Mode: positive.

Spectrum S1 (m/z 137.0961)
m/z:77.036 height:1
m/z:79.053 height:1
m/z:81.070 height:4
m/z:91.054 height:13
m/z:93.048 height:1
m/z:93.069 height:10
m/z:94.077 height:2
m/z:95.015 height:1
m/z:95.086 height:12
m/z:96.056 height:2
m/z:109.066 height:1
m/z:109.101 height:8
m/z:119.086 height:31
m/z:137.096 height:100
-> Ion formula C9H13O+; adduct and structure open. May be an in-source fragment. Retention 104 s.
Fragment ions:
  81.070 C6H9+ loss of C3H4O
  91.054 C7H7+ loss of C2H6O
  95.086 C7H11+ loss of C2H2O
  109.101 C8H13+ loss of CO
  119.086 C9H11+ loss of H2O
  137.096 C9H13O+ precursor

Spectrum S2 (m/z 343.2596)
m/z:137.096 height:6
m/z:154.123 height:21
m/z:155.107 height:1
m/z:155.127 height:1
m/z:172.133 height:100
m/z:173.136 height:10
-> Ion formula C18H35N2O4+; adduct and structure open. Retention 105 s.
Fragment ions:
  137.096 C9H13O+
  154.123 C9H16NO+
  172.133 C9H18NO2+

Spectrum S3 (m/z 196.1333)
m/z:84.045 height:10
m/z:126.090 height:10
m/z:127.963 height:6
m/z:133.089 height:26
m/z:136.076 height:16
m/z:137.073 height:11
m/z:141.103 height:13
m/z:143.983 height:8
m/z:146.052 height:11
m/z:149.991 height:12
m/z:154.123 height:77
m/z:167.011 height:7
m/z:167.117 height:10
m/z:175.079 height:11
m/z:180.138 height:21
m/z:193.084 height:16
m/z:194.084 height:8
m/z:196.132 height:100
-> Ion formula C11H18NO2+; adduct and structure open. Retention 183 s.
Fragment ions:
  84.045 C4H6NO+
  136.076 C8H10NO+ loss of C3H8O
  154.123 C9H16NO+ loss of C2H2O
  196.132 C11H18NO2+ precursor

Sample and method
Sample origin: Homo sapiens
Mass spectrometer: maXis impact HD
Preparation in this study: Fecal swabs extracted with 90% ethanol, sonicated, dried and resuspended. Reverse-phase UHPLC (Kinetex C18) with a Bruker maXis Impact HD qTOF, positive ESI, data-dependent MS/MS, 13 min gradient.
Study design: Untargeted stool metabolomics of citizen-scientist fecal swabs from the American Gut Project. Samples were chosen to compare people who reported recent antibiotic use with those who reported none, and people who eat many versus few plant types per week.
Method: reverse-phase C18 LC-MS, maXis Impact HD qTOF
Extract: 90% ethanol-water
Material: stool (fecal swab)
Dataset: American Gut Phase 1 - Metabolomics
Keywords: human, stool, fecal, metabolome
